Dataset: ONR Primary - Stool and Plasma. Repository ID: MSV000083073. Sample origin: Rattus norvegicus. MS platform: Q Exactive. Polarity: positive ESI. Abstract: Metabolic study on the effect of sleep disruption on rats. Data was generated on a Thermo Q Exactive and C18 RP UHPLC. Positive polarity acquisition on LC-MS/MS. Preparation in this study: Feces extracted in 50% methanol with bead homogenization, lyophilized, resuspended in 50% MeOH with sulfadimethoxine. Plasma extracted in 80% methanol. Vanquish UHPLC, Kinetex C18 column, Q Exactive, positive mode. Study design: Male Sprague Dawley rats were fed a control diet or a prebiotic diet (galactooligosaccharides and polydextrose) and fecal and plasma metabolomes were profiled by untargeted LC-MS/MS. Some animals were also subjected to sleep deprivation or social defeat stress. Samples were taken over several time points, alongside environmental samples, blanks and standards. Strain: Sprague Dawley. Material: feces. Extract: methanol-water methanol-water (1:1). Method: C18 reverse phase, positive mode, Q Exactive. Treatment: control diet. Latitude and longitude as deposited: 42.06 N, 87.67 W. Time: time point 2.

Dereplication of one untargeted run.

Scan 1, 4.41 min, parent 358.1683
99.044:9% "C5H7O2+" / 128.107:13% / 133.101:8% "C10H13+" / 188.128:12% "C9H18NO3+" /
227.073:19% "C11H15O3S+" / 243.138:73% "C16H19O2+" / 261.149:100% "C16H21O3+ (CH7NO2S lost)" / 322.202:12% /
340.211:10% / 341.142:30% "C17H25O5S+ (NH3 lost)"
What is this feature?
C17H28NO5S+; most likely C17H24O5S as [M+NH4]+. No structure assigned.

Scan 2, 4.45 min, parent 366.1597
67.055:6% "C5H7+" / 81.070:10% "C6H9+" / 95.086:10% "C7H11+" / 107.086:8% "C8H11+" /
117.055:6% "C5H9O3+" / 182.050:63% "C6H8N5S+" / 194.049:37% "C7H8N5S+" / 250.112:100% "C11H16N5S+" /
251.115:6% / 366.158:10% "precursor"
Best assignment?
C16H24N5O3S+; most likely C16H23N5O3S as [M+H]+. No structure assigned.
Candidates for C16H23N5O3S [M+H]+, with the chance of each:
- CSc1nc(NCC=C(C)C)c2ncn(C3CC(O)C(CO)O3)c2n1 (in silico): 0.19
- not listed: 0.81

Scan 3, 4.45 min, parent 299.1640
131.086:44% "C10H11+" / 145.101:36% "C11H13+" / 155.086:100% "C12H11+" / 171.117:36% "C13H15+" /
209.132:32% "C16H17+ (C3H6O3 lost)" / 210.136:99% / 252.182:59% / 253.159:46% "C18H21O+ (CH2O2 lost)" /
253.194:50% / 299.164:67% "precursor"
What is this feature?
Composition C19H23O3+; not identified further.
Candidates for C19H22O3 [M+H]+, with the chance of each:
- CC(=O)c1ccc2c(c1)C1C(=O)OCC3(C)CCCC2(C)C13: 0.07
- CC(C)c1ccc2c(c1)C(=O)CC1C3(C)CCCC21OC3=O: 0.04
- not listed: 0.89

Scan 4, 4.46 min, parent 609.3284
108.081:9% "C7H10N+" / 148.076:24% "C9H10NO+" / 150.091:15% "C9H12NO+" / 166.086:100% "C9H12NO2+" /
167.090:7% / 168.102:61% "C9H14NO2+" / 180.102:6% "C10H14NO2+" / 275.176:7% "C16H23N2O2+" /
291.170:24% / 293.186:31% "C16H25N2O3+"
Identity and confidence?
Composition C33H45N4O7+; not identified further.

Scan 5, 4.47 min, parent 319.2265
81.070:23% "C6H9+" / 95.086:31% "C7H11+" / 109.102:39% "C8H13+" / 133.101:24% "C10H13+" /
147.117:21% "C11H15+" / 255.211:69% "C19H27+ (CH2O2 + H2O lost)" / 273.185:28% "C18H25O2+ (C2H6O lost)" / 273.221:100% "C19H29O+ (CH2O2 lost)" /
301.216:35% "C20H29O2+ (H2O lost)" / 319.227:99% "precursor"
What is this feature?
Composition C20H31O3+; not identified further.

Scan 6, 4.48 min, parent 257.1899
95.086:12% "C7H11+" / 140.068:34% / 143.086:8% "C11H11+" / 145.101:13% "C11H13+" /
159.117:9% "C12H15+ (C6H10O lost)" / 171.117:100% "C13H15+ (C5H10O lost)" / 173.132:12% "C13H17+ (C5H8O lost)" / 211.148:12% "C16H19+ (C2H6O lost)" /
239.180:15% "C18H23+ (H2O lost)" / 257.190:61% "precursor"
What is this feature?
Composition C18H25O+; not identified further.

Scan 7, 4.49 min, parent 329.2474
121.101:27% "C9H13+" / 135.117:24% "C10H15+" / 145.101:24% "C11H13+" / 147.117:35% "C11H15+" /
161.132:49% "C12H17+" / 173.133:23% "C13H17+" / 175.148:25% "C13H19+" / 255.211:90% "C19H27+ (C3H6O2 lost)" /
311.237:36% "C22H31O+ (H2O lost)" / 329.247:100% "precursor"
Identity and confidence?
Composition C22H33O2+; not identified further.

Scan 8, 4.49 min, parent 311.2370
95.086:12% "C7H11+" / 133.101:9% "C10H13+" / 145.102:8% "C11H13+" / 147.117:8% "C11H15+" /
201.164:13% "C15H21+" / 217.159:19% "C15H21O+ (C7H10 lost)" / 241.195:16% "C18H25+ (C4H6O lost)" / 253.195:44% "C19H25+ (C3H6O lost)" /
293.228:27% "C22H29+ (H2O lost)" / 311.237:100% "precursor"
Identity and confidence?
Composition C22H31O+; not identified further.

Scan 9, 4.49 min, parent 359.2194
69.071:8% "C5H9+" / 81.071:9% "C6H9+" / 93.070:5% "C7H9+" / 95.086:6% "C7H11+" /
107.086:9% "C8H11+" / 147.117:6% "C11H15+" / 323.198:18% / 341.170:5% /
341.209:75% "C20H30NaO3+ (H2O lost)" / 359.220:100% "precursor"
Annotation?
C20H32NaO4+; most likely C20H32O4 as [M+Na]+. No structure assigned.
Candidates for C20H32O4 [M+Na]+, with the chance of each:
- Prostaglandin A1, CCCCCC(O)C=CC1C=CC(=O)C1CCCCCCC(=O)O: 0.36
- CC(C)=CCCC(=CCCC(C)=CCCC(=CCO)CO)C(=O)O: 0.04
- not listed: 0.60

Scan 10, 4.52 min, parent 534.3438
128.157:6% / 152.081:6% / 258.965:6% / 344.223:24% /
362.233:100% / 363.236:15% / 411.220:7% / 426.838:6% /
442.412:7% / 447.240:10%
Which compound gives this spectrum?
No annotation.

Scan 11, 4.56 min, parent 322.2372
81.071:10% "C6H9+" / 93.070:12% "C7H9+" / 95.086:10% "C7H11+" / 109.102:9% "C8H13+" /
119.086:10% "C9H11+" / 123.081:11% "C8H11O+" / 133.101:10% "C10H13+" / 147.117:9% "C11H15+" /
290.212:17% "C18H28NO2+ (CH4O lost)" / 322.238:100% "precursor"
Best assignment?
Composition C19H32NO3+; not identified further.

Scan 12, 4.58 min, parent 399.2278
107.050:27% "C7H7O+" / 108.081:16% "C7H10N+" / 126.092:7% "C7H12NO+" / 150.091:17% "C9H12NO+" /
168.102:100% "C9H14NO2+" / 214.123:14% "C14H16NO+" / 274.144:52% "C16H20NO3+" / 275.175:17% "C16H23N2O2+" /
293.186:30% "C16H25N2O3+" / 399.228:11% "precursor"
Which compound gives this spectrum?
C23H31N2O4+; most likely C23H30N2O4 as [M+H]+. No structure assigned.

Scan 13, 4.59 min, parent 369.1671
81.071:2% / 95.087:2% / 107.087:1% / 351.157:70% "C20H24NaO4+ (H2O lost)" /
351.229:3% / 352.160:8% / 369.167:100% "precursor"
What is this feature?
C20H26NaO5+; most likely C20H26O5 as [M+Na]+. No structure assigned.

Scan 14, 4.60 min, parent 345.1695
107.086:3% / 157.101:8% "C12H13+" / 177.055:8% "C10H9O3+" / 217.086:100% "C13H13O3+" /
218.089:7% / 229.086:7% "C14H13O3+" / 243.102:7% "C15H15O3+" / 253.159:9% "C18H21O+ (C2H4O4 lost)" /
299.164:13% "C19H23O3+ (CH2O2 lost)" / 345.170:42% "precursor"
What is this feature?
Composition C20H25O5+; not identified further.

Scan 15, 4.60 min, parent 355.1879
81.071:2% / 105.070:2% / 107.086:2% / 135.117:2% /
159.117:3% / 161.133:3% / 213.164:2% / 337.177:92% "C20H26NaO3+ (H2O lost)" /
338.181:13% / 355.188:100% "precursor"
Which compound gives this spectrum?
Composition C20H28NaO4+; not identified further.

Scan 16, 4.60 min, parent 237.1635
95.086:5% "C7H11+" / 135.081:5% / 177.128:6% / 181.101:37% "C14H13+ (C4H8 lost)" /
195.118:7% "C15H15+ (C3H6 lost)" / 207.118:4% "C16H15+ (C2H6 lost)" / 209.133:4% "C16H17+ (C2H4 lost)" / 221.132:21% "C17H17+ (CH4 lost)" /
222.138:15% / 237.165:100% "precursor"
Identity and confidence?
Composition C18H21+; not identified further.

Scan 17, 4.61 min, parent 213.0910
91.055:12% "C7H7+" / 103.055:7% "C8H7+" / 107.050:43% "C7H7O+" / 109.029:4% /
121.029:7% "C7H5O2+ (C7H8 lost)" / 135.044:100% "C8H7O2+ (C6H6 lost)" / 167.086:10% "C13H11+ (CH2O2 lost)" / 177.070:4% /
195.081:5% "C14H11O+ (H2O lost)" / 213.091:82% "precursor"
What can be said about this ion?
Composition C14H13O2+; not identified further.

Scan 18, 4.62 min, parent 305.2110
81.071:22% "C6H9+" / 95.086:27% "C7H11+" / 107.086:34% "C8H11+" / 121.101:28% "C9H13+" /
125.096:29% "C8H13O+" / 135.117:67% "C10H15+" / 149.133:100% "C11H17+" / 180.102:71% /
229.195:75% "C17H25+ (C2H4O3 lost)" / 305.211:87% "precursor"
Which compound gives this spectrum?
Composition C19H29O3+; not identified further.

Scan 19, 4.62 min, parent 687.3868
337.177:36% "C20H26NaO3+" / 338.183:3% / 355.188:100% "C20H28NaO4+" / 356.191:10%
Which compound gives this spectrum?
Composition C40H56NaO8+; not identified further.

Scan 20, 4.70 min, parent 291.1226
69.071:20% "C5H9+" / 81.071:13% "C6H9+" / 93.070:13% "C7H9+" / 97.065:22% "C6H9O+" /
149.060:13% "C9H9O2+" / 177.055:34% "C10H9O3+" / 195.065:100% "C10H11O4+ (C6H8O lost)" / 245.118:16% "C15H17O3+ (CH2O2 lost)" /
273.113:15% "C16H17O4+ (H2O lost)" / 291.124:32% "precursor"
What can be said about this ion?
C16H19O5+; most likely C16H18O5 as [M+H]+. No structure assigned.
